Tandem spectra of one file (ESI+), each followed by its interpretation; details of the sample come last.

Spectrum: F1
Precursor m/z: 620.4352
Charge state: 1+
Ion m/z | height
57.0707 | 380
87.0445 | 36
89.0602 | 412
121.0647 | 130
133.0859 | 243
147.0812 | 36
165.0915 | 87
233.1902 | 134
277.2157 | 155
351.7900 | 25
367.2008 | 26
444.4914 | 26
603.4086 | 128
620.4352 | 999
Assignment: Likely formula C32H58O10 ([M+NH4]+, ion C32H62NO10+). tR 10.7 min.
Annotated peaks: 57.0707 C4H9+; 87.0445 C4H7O2+; 89.0602 C4H9O2+; 121.0647 C8H9O+; 133.0859 C6H13O3+; 147.0812 C10H11O+; 165.0915 C10H13O2+; 233.1902 C16H25O+; 620.4352 C32H62NO10+ precursor
Candidates for C32H58O10 [M+NH4]+, with the chance of each: 48% Igepal CA, CC(C)(C)CC(C)(C)c1ccc(OCCOCCOCCOCCOCCOCCOCCOCCOCCO)cc1; 10% CCCCCCCCc1ccc(OCCOCCOCCOCCOCCOCCOCCOCCOCCO)cc1; 42% none of these

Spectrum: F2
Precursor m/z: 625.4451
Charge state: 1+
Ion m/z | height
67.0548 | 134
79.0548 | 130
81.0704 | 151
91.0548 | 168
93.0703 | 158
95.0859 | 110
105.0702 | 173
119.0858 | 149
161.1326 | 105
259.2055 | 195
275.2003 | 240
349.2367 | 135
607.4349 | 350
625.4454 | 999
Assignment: Tentative composition C39H61O6+. tR 10.7 min.
Annotated peaks: 67.0548 C5H7+; 79.0548 C6H7+; 81.0704 C6H9+; 91.0548 C7H7+; 93.0703 C7H9+; 95.0859 C7H11+; 105.0702 C8H9+; 119.0858 C9H11+; 161.1326 C12H17+; 259.2055 C18H27O+; 275.2003 C18H27O2+; 607.4349 C39H59O5+ (H2O lost); 625.4454 C39H61O6+ precursor

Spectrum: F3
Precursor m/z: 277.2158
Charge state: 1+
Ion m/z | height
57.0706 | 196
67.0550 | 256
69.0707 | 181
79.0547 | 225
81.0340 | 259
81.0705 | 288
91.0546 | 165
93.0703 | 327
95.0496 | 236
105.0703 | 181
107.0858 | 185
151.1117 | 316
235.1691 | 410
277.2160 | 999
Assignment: The ion is C18H29O2+. tR 10.8 min.
Annotated peaks: 57.0706 C4H9+; 67.0550 C5H7+; 69.0707 C5H9+; 79.0547 C6H7+ (C12H22O2 lost); 81.0340 C5H5O+ (C13H24O lost); 81.0705 C6H9+ (C12H20O2 lost); 91.0546 C7H7+ (C11H22O2 lost); 93.0703 C7H9+ (C11H20O2 lost); 95.0496 C6H7O+ (C12H22O lost); 105.0703 C8H9+ (C10H20O2 lost); 107.0858 C8H11+ (C10H18O2 lost); 151.1117 C10H15O+ (C8H14O lost); 235.1691 C15H23O2+ (C3H6 lost); 277.2160 C18H29O2+ precursor

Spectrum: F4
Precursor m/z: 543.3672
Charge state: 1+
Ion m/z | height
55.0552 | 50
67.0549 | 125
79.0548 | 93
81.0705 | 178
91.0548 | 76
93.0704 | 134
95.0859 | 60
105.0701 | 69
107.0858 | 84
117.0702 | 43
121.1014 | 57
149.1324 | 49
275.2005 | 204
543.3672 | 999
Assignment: The ion is C33H51O6+. tR 10.9 min.
Annotated peaks: 55.0552 C4H7+; 67.0549 C5H7+; 79.0548 C6H7+; 81.0705 C6H9+; 91.0548 C7H7+; 93.0704 C7H9+; 95.0859 C7H11+; 105.0701 C8H9+; 107.0858 C8H11+; 117.0702 C9H9+; 121.1014 C9H13+; 149.1324 C11H17+; 275.2005 C18H27O2+; 543.3672 C33H51O6+ precursor

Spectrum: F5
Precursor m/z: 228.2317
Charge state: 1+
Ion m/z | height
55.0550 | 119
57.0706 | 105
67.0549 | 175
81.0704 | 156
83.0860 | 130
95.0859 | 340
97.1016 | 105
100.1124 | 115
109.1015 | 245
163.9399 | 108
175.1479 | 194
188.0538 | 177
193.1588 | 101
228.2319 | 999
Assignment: Likely formula C14H29NO ([M+H]+, ion C14H30NO+). tR 11.1 min.
Annotated peaks: 55.0550 C4H7+ (C10H23NO lost); 57.0706 C4H9+ (C10H21NO lost); 67.0549 C5H7+ (C9H23NO lost); 81.0704 C6H9+ (C8H21NO lost); 83.0860 C6H11+ (C8H19NO lost); 95.0859 C7H11+ (C7H19NO lost); 97.1016 C7H13+ (C7H17NO lost); 100.1124 C6H14N+ (C8H16O lost); 109.1015 C8H13+ (C6H17NO lost); 228.2319 C14H30NO+ precursor
Candidates for C14H29NO [M+H]+, with the chance of each: 26% 2-aminotetradec-3-en-1-ol, CCCCCCCCCCC=CC(N)CO; 74% none of these

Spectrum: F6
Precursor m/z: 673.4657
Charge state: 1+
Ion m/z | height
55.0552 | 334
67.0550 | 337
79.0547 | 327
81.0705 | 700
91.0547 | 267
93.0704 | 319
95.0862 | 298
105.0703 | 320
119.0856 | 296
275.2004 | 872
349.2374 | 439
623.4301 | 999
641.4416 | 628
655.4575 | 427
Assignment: The ion is C40H65O8+. tR 11.1 min.
Annotated peaks: 55.0552 C4H7+; 67.0550 C5H7+; 79.0547 C6H7+; 81.0705 C6H9+; 91.0547 C7H7+; 93.0704 C7H9+; 95.0862 C7H11+; 105.0703 C8H9+; 119.0856 C9H11+; 275.2004 C18H27O2+; 349.2374 C21H33O4+; 623.4301 C39H59O6+ (CH6O2 lost); 641.4416 C39H61O7+ (CH4O lost); 655.4575 C40H63O7+ (H2O lost)

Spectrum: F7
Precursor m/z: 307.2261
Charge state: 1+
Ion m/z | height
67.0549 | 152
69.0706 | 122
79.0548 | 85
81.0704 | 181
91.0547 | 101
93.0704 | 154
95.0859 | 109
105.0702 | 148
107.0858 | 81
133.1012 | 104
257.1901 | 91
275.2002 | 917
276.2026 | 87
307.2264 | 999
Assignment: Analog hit: FA 18:2;O3 | [M+H-2H2O]+ | delta +14.0157 | +CH2. Ion formula C19H31O3+. Likely change: one more CH2 (methylated form or homolog). Treat the relationship as a lead only. tR 11.1 min.
Annotated peaks: 67.0549 C5H7+; 69.0706 C5H9+; 79.0548 C6H7+; 81.0704 C6H9+; 91.0547 C7H7+; 93.0704 C7H9+; 95.0859 C7H11+; 105.0702 C8H9+; 107.0858 C8H11+; 133.1012 C10H13+ (C9H18O3 lost); 257.1901 C18H25O+ (CH6O2 lost); 275.2002 C18H27O2+ (CH4O lost); 307.2264 C19H31O3+ precursor

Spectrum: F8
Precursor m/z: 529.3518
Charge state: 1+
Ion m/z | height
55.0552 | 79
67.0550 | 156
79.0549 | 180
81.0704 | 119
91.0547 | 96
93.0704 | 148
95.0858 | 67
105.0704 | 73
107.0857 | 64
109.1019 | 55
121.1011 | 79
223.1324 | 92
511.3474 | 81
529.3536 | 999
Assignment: The ion is C32H49O6+. tR 11.2 min.
Annotated peaks: 55.0552 C4H7+; 67.0550 C5H7+; 79.0549 C6H7+; 81.0704 C6H9+; 91.0547 C7H7+; 93.0704 C7H9+; 95.0858 C7H11+; 105.0704 C8H9+; 107.0857 C8H11+; 109.1019 C8H13+; 121.1011 C9H13+; 223.1324 C13H19O3+; 529.3536 C32H49O6+ precursor

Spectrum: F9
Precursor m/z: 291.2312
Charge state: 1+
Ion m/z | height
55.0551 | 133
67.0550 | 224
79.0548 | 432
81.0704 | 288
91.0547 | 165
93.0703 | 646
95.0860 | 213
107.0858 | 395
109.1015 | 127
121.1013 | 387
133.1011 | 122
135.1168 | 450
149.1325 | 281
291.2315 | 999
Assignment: The ion is C19H31O2+. tR 11.3 min.
Annotated peaks: 55.0551 C4H7+; 67.0550 C5H7+; 79.0548 C6H7+; 81.0704 C6H9+; 91.0547 C7H7+; 93.0703 C7H9+ (C12H22O2 lost); 95.0860 C7H11+ (C12H20O2 lost); 107.0858 C8H11+ (C11H20O2 lost); 109.1015 C8H13+ (C11H18O2 lost); 121.1013 C9H13+ (C10H18O2 lost); 133.1011 C10H13+ (C9H18O2 lost); 135.1168 C10H15+ (C9H16O2 lost); 149.1325 C11H17+ (C8H14O2 lost); 291.2315 C19H31O2+ precursor

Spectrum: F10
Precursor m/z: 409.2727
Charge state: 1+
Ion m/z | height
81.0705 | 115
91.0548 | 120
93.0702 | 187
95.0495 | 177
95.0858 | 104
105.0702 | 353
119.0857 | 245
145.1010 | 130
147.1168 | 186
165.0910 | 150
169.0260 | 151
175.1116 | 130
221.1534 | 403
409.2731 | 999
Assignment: The ion is C27H37O3+. tR 11.4 min.
Annotated peaks: 81.0705 C6H9+; 91.0548 C7H7+; 93.0702 C7H9+; 95.0495 C6H7O+; 95.0858 C7H11+; 105.0702 C8H9+; 119.0857 C9H11+; 145.1010 C11H13+; 147.1168 C11H15+; 165.0910 C10H13O2+; 175.1116 C12H15O+; 221.1534 C14H21O2+ (C13H16O lost); 409.2731 C27H37O3+ precursor

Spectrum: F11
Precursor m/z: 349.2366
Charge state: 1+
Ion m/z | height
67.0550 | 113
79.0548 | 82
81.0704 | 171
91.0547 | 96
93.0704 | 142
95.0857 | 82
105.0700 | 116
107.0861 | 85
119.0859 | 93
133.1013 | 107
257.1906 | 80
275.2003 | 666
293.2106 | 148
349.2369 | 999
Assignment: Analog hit: FA 18:2;O3 | [M+H-2H2O]+ | delta +56.0262 | +C3H4O. That gives C21H33O4+. The scaffold is a hypothesis. tR 11.5 min.
Annotated peaks: 67.0550 C5H7+; 79.0548 C6H7+; 81.0704 C6H9+; 91.0547 C7H7+; 93.0704 C7H9+; 95.0857 C7H11+; 105.0700 C8H9+; 107.0861 C8H11+; 119.0859 C9H11+; 133.1013 C10H13+; 257.1906 C18H25O+ (C3H8O3 lost); 275.2003 C18H27O2+ (C3H6O2 lost); 349.2369 C21H33O4+ precursor

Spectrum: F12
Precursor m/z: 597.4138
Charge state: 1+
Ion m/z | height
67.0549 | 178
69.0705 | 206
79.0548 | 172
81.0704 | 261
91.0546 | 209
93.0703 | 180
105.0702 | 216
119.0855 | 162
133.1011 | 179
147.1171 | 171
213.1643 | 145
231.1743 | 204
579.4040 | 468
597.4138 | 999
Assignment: The ion is best explained as C37H57O6+. tR 11.5 min.
Annotated peaks: 67.0549 C5H7+; 69.0705 C5H9+; 79.0548 C6H7+; 81.0704 C6H9+; 91.0546 C7H7+; 93.0703 C7H9+; 105.0702 C8H9+; 119.0855 C9H11+; 133.1011 C10H13+; 147.1171 C11H15+; 213.1643 C16H21+; 231.1743 C16H23O+; 579.4040 C37H55O5+ (H2O lost); 597.4138 C37H57O6+ precursor

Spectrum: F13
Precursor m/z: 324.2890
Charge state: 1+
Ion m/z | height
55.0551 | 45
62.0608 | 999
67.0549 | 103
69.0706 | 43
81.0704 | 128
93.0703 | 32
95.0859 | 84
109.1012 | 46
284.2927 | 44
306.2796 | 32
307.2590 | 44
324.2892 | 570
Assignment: Lipid NAE 18:2 (C20H37NO2, [M+H]+); chains and positions are not fixed. tR 11.6 min.
Annotated peaks: 55.0551 C4H7+; 62.0608 C2H8NO+; 67.0549 C5H7+; 69.0706 C5H9+; 81.0704 C6H9+; 95.0859 C7H11+; 109.1012 C8H13+; 324.2892 C20H38NO2+ precursor

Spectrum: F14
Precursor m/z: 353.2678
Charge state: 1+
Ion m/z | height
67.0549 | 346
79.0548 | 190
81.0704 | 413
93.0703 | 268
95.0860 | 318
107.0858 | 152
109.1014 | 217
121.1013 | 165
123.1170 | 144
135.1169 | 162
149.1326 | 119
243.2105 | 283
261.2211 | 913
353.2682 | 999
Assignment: Lipid MG 18:3 (C21H36O4, [M+H]+); chains and positions are not fixed. tR 11.6 min.
Annotated peaks: 67.0549 C5H7+; 79.0548 C6H7+; 81.0704 C6H9+; 93.0703 C7H9+; 95.0860 C7H11+; 107.0858 C8H11+; 109.1014 C8H13+; 121.1013 C9H13+; 123.1170 C9H15+; 135.1169 C10H15+; 149.1326 C11H17+; 243.2105 C18H27+ (C3H10O4 lost); 261.2211 C18H29O+ (C3H8O3 lost); 353.2682 C21H37O4+ precursor

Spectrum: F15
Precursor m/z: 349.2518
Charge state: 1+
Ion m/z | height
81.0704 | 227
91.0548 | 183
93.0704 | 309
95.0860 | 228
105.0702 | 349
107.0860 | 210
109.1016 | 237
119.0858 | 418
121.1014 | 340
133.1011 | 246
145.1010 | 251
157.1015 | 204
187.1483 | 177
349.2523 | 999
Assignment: The ion is C25H33O+. tR 11.7 min.
Annotated peaks: 81.0704 C6H9+; 91.0548 C7H7+; 93.0704 C7H9+; 95.0860 C7H11+; 105.0702 C8H9+; 107.0860 C8H11+; 109.1016 C8H13+; 119.0858 C9H11+; 121.1014 C9H13+; 133.1011 C10H13+; 145.1010 C11H13+; 157.1015 C12H13+ (C13H20O lost); 187.1483 C14H19+ (C11H14O lost); 349.2523 C25H33O+ precursor
Candidates, with the chance of each: 9% CC(C=O)=CC=CC=C(C)C=CC=C(C)C=CC1C(C)=CC(O)CC1(C)C as [M+H-H2O]+; 4% CC(C=O)=CC=CC=C(C)C=CC=C(C)C=CC1C(C)=CC=CC1(C)C as [M+H]+ (in silico); 3% CC(C)=CC=CC(C)=CC=CC(C)=CC=CC=C(C)C=CC=C(C)C=O as [M+H]+ (in silico); 84% none of these

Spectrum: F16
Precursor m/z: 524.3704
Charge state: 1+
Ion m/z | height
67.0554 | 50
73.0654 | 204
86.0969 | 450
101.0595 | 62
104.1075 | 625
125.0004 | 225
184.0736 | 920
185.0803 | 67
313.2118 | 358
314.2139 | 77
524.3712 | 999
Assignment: [M+H]+ of LPC 18:0, C26H54NO7P (rule-based lipid annotation). tR 11.8 min.
Annotated peaks: 73.0654 C4H9O+; 86.0969 C5H12N+; 101.0595 C5H9O2+; 104.1075 C5H14NO+; 125.0004 C2H6O4P+; 184.0736 C5H15NO4P+; 185.0803 C9H13O4+; 524.3712 C26H55NO7P+ precursor

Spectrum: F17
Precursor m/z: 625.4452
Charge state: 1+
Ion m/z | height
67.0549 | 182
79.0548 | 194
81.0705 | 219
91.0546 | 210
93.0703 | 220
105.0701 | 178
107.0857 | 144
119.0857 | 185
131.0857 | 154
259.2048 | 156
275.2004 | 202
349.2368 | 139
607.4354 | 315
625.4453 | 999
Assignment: Tentative composition C39H61O6+. tR 11.8 min.
Annotated peaks: 67.0549 C5H7+; 79.0548 C6H7+; 81.0705 C6H9+; 91.0546 C7H7+; 93.0703 C7H9+; 105.0701 C8H9+; 107.0857 C8H11+; 119.0857 C9H11+; 131.0857 C10H11+; 275.2004 C18H27O2+; 607.4354 C39H59O5+ (H2O lost); 625.4453 C39H61O6+ precursor

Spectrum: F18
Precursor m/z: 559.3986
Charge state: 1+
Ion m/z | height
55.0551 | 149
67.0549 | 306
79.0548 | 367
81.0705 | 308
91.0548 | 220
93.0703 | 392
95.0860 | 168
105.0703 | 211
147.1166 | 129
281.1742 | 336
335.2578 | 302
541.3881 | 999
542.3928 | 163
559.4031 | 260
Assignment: Tentative composition C34H55O6+. tR 11.9 min.
Annotated peaks: 55.0551 C4H7+; 67.0549 C5H7+; 79.0548 C6H7+; 81.0705 C6H9+; 91.0548 C7H7+; 93.0703 C7H9+; 95.0860 C7H11+; 105.0703 C8H9+; 147.1166 C11H15+; 335.2578 C21H35O3+; 541.3881 C34H53O5+ (H2O lost); 559.4031 C34H55O6+ precursor

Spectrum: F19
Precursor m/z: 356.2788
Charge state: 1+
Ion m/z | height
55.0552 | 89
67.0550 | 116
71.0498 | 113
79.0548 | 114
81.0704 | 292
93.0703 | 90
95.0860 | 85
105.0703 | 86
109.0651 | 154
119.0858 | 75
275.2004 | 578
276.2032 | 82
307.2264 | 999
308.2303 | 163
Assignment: Likely formula C20H34O4 ([M+NH4]+, ion C20H38NO4+). tR 11.9 min.
Annotated peaks: 55.0552 C4H7+; 67.0550 C5H7+; 71.0498 C4H7O+; 79.0548 C6H7+; 81.0704 C6H9+; 93.0703 C7H9+; 95.0860 C7H11+; 105.0703 C8H9+; 109.0651 C7H9O+; 119.0858 C9H11+; 275.2004 C18H27O2+ (C2H11NO2 lost); 307.2264 C19H31O3+ (CH7NO lost)

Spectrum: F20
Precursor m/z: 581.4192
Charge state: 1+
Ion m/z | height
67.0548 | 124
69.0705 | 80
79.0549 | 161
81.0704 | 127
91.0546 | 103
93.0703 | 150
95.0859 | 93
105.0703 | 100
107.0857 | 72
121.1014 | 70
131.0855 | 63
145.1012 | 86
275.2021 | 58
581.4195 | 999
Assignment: Precursor ion composition C37H57O5+; no structure assigned. tR 11.9 min.
Annotated peaks: 67.0548 C5H7+; 69.0705 C5H9+; 79.0549 C6H7+; 81.0704 C6H9+; 91.0546 C7H7+; 93.0703 C7H9+; 95.0859 C7H11+; 105.0703 C8H9+; 107.0857 C8H11+; 121.1014 C9H13+; 131.0855 C10H11+; 145.1012 C11H13+; 581.4195 C37H57O5+ precursor

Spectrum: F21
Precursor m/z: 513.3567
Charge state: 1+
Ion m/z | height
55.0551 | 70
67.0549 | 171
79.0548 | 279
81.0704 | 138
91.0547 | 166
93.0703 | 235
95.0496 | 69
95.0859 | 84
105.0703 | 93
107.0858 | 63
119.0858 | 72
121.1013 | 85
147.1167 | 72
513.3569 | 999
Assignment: The ion is C32H49O5+. tR 12.0 min.
Annotated peaks: 55.0551 C4H7+; 67.0549 C5H7+; 79.0548 C6H7+; 81.0704 C6H9+; 91.0547 C7H7+; 93.0703 C7H9+; 95.0496 C6H7O+; 95.0859 C7H11+; 105.0703 C8H9+; 107.0858 C8H11+; 119.0858 C9H11+; 121.1013 C9H13+; 147.1167 C11H15+; 513.3569 C32H49O5+ precursor

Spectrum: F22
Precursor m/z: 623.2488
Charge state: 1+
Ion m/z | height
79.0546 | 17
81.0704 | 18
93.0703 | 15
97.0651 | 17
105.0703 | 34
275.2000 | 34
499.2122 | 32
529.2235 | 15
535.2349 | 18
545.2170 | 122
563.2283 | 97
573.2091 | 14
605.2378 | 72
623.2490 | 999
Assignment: Ion C28H32FN10O6+; neutral C28H31FN10O6, RDBE 18; structure open. tR 12.0 min.
Annotated peaks: 81.0704 C6H9+; 97.0651 C6H9O+; 529.2235 C26H26FN10O2+ (C2H6O4 lost); 563.2283 C26H28FN10O4+ (C2H4O2 lost); 573.2091 C27H27N9O6+•; 605.2378 C28H30FN10O5+ (H2O lost); 623.2490 C28H32FN10O6+ precursor

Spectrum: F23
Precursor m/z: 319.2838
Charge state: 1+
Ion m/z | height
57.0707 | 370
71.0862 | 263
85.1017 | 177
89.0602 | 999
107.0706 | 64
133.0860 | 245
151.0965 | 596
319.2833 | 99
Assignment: C18H38O4, seen as [M+H]+. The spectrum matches Triethylene Glycol Monododecyl Ether, CCCCCCCCCCCCOCCOCCOCCO (MSI level 2). Chain, branch and double-bond positions are not determined. tR 12.0 min.
Annotated peaks: 57.0707 C4H9+; 71.0862 C5H11+; 85.1017 C6H13+; 107.0706 C4H11O3+; 151.0965 C6H15O4+ (C12H24 lost); 319.2833 C18H39O4+ precursor

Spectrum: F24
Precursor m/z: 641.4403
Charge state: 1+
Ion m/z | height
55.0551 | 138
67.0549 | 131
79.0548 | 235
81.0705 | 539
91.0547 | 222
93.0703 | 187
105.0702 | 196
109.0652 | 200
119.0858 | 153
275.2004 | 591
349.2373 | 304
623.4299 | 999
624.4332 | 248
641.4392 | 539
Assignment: Tentative composition C39H61O7+. tR 12.2 min.
Annotated peaks: 55.0551 C4H7+; 67.0549 C5H7+; 79.0548 C6H7+; 81.0705 C6H9+; 91.0547 C7H7+; 93.0703 C7H9+; 105.0702 C8H9+; 109.0652 C7H9O+; 119.0858 C9H11+; 275.2004 C18H27O2+; 349.2373 C21H33O4+; 623.4299 C39H59O6+ (H2O lost); 641.4392 C39H61O7+ precursor

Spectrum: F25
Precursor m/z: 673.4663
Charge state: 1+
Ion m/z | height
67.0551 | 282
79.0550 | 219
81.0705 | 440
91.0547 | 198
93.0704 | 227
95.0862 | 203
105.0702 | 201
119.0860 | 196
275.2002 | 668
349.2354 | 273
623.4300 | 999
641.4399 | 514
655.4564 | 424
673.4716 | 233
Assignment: The ion is C40H65O8+. tR 12.2 min.
Annotated peaks: 67.0551 C5H7+; 79.0550 C6H7+; 81.0705 C6H9+; 91.0547 C7H7+; 93.0704 C7H9+; 95.0862 C7H11+; 105.0702 C8H9+; 119.0860 C9H11+; 275.2002 C18H27O2+; 623.4300 C39H59O6+ (CH6O2 lost); 655.4564 C40H63O7+ (H2O lost); 673.4716 C40H65O8+ precursor

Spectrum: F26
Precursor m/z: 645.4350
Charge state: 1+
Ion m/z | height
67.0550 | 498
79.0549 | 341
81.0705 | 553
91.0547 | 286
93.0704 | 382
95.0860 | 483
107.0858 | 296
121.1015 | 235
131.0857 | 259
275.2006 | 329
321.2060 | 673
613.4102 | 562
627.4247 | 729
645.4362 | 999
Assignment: Tentative composition C38H61O8+. tR 12.2 min.
Annotated peaks: 67.0550 C5H7+; 79.0549 C6H7+; 81.0705 C6H9+; 91.0547 C7H7+; 93.0704 C7H9+; 95.0860 C7H11+; 107.0858 C8H11+; 121.1015 C9H13+; 131.0857 C10H11+; 275.2006 C18H27O2+; 321.2060 C19H29O4+; 613.4102 C37H57O7+ (CH4O lost); 627.4247 C38H59O7+ (H2O lost); 645.4362 C38H61O8+ precursor

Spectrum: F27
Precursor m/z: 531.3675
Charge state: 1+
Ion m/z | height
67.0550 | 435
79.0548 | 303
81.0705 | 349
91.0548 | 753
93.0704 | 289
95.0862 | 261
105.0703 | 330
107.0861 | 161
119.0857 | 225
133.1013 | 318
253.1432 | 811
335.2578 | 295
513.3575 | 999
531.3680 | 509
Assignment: The ion is C32H51O6+. tR 12.2 min.
Annotated peaks: 67.0550 C5H7+; 79.0548 C6H7+; 81.0705 C6H9+; 91.0548 C7H7+; 93.0704 C7H9+; 95.0862 C7H11+; 105.0703 C8H9+; 107.0861 C8H11+; 119.0857 C9H11+; 133.1013 C10H13+; 253.1432 C14H21O4+; 335.2578 C21H35O3+ (C11H16O3 lost); 513.3575 C32H49O5+ (H2O lost); 531.3680 C32H51O6+ precursor

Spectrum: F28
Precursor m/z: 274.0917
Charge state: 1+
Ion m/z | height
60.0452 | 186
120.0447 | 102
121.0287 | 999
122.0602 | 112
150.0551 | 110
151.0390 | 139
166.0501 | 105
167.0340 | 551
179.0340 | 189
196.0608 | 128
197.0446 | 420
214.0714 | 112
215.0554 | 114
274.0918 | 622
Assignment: The ion is C11H16NO7+. Likely class: Organooxygen compounds. tR 12.3 min.
Annotated peaks: 60.0452 C2H6NO+; 120.0447 C7H6NO+ (C4H10O6 lost); 121.0287 C7H5O2+ (C4H11NO5 lost); 122.0602 C7H8NO+ (C4H8O6 lost); 150.0551 C8H8NO2+ (C3H8O5 lost); 151.0390 C8H7O3+ (C3H9NO4 lost); 166.0501 C8H8NO3+ (C3H8O4 lost); 167.0340 C8H7O4+ (C3H9NO3 lost); 179.0340 C9H7O4+ (C2H9NO3 lost); 196.0608 C9H10NO4+ (C2H6O3 lost); 197.0446 C9H9O5+ (C2H7NO2 lost); 214.0714 C9H12NO5+ (C2H4O2 lost); 215.0554 C9H11O6+ (C2H5NO lost); 274.0918 C11H16NO7+ precursor

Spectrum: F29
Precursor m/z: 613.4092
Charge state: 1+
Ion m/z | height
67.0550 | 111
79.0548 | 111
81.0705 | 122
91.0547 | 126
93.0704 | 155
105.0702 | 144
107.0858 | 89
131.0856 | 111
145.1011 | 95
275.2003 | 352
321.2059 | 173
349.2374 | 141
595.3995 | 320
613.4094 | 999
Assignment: The ion is best explained as C37H57O7+. tR 12.4 min.
Annotated peaks: 67.0550 C5H7+; 79.0548 C6H7+; 81.0705 C6H9+; 91.0547 C7H7+; 93.0704 C7H9+; 105.0702 C8H9+; 107.0858 C8H11+; 131.0856 C10H11+; 145.1011 C11H13+; 275.2003 C18H27O2+; 321.2059 C19H29O4+; 349.2374 C21H33O4+; 595.3995 C37H55O6+ (H2O lost); 613.4094 C37H57O7+ precursor

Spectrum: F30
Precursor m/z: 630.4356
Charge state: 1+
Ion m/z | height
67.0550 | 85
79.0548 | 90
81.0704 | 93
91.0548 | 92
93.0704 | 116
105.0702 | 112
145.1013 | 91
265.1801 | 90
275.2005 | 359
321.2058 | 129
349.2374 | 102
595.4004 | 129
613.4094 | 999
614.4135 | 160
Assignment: Likely formula C37H56O7 ([M+NH4]+, ion C37H60NO7+). tR 12.4 min.
Annotated peaks: 67.0550 C5H7+; 79.0548 C6H7+; 81.0704 C6H9+; 91.0548 C7H7+; 93.0704 C7H9+; 105.0702 C8H9+; 145.1013 C11H13+; 265.1801 C16H25O3+; 275.2005 C18H27O2+; 321.2058 C19H29O4+; 349.2374 C21H33O4+; 595.4004 C37H55O6+ (H2O + NH3 lost); 613.4094 C37H57O7+ (NH3 lost)
Candidates for C37H56O7 [M+NH4]+, with the chance of each: 6% CCC=CCC1C(=O)C=CC1CCCCCCCC(=O)OCC(CO)OC(=O)CCCCCC1C=CC(=O)C1CC=CCC (in silico); 4% CCC=CCC1C(=O)C=CC1CCCCCCCC(=O)OC(CO)COC(=O)CCCCCC1C=CC(=O)C1CC=CCC (in silico); 90% none of these

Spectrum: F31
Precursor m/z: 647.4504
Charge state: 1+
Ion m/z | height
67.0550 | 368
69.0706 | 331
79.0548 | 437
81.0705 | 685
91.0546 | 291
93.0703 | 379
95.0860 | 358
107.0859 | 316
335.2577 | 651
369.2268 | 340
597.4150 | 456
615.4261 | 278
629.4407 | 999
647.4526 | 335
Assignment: Tentative composition C38H63O8+. tR 12.5 min.
Annotated peaks: 67.0550 C5H7+; 69.0706 C5H9+; 79.0548 C6H7+; 81.0705 C6H9+; 91.0546 C7H7+; 93.0703 C7H9+; 95.0860 C7H11+; 107.0859 C8H11+; 335.2577 C21H35O3+; 369.2268 C20H33O6+; 597.4150 C37H57O6+ (CH6O2 lost); 615.4261 C37H59O7+ (CH4O lost); 629.4407 C38H61O7+ (H2O lost); 647.4526 C38H63O8+ precursor

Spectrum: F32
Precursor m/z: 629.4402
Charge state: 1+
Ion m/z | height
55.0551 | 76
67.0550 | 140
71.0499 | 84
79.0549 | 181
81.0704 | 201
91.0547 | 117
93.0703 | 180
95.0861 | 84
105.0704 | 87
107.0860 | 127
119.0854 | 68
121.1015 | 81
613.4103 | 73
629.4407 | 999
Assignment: Precursor ion composition C38H61O7+; no structure assigned. Possibly an in-source product of F31. tR 12.5 min.
Annotated peaks: 55.0551 C4H7+; 67.0550 C5H7+; 71.0499 C4H7O+; 79.0549 C6H7+; 81.0704 C6H9+; 91.0547 C7H7+; 93.0703 C7H9+; 95.0861 C7H11+; 105.0704 C8H9+; 107.0860 C8H11+; 119.0854 C9H11+; 121.1015 C9H13+; 613.4103 C37H57O7+ (CH4 lost); 629.4407 C38H61O7+ precursor

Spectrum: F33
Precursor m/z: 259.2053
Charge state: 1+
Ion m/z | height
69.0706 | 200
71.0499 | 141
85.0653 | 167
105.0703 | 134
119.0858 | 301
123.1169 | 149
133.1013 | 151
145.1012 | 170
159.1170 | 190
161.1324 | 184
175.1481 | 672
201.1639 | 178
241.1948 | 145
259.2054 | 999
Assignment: The ion is C18H27O+. tR 12.7 min.
Annotated peaks: 69.0706 C5H9+ (C13H18O lost); 71.0499 C4H7O+ (C14H20 lost); 85.0653 C5H9O+ (C13H18 lost); 105.0703 C8H9+ (C10H18O lost); 119.0858 C9H11+ (C9H16O lost); 123.1169 C9H15+ (C9H12O lost); 133.1013 C10H13+ (C8H14O lost); 145.1012 C11H13+ (C7H14O lost); 159.1170 C12H15+ (C6H12O lost); 161.1324 C12H17+ (C6H10O lost); 175.1481 C13H19+ (C5H8O lost); 201.1639 C15H21+ (C3H6O lost); 241.1948 C18H25+ (H2O lost); 259.2054 C18H27O+ precursor

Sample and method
Sample metadata: run type: pooled QC
Title: MetaboLights MTBLS1550 - GNPS Metabolomics analysis identifies metabolites associated with systemic acquired resistance in Arabidopsis
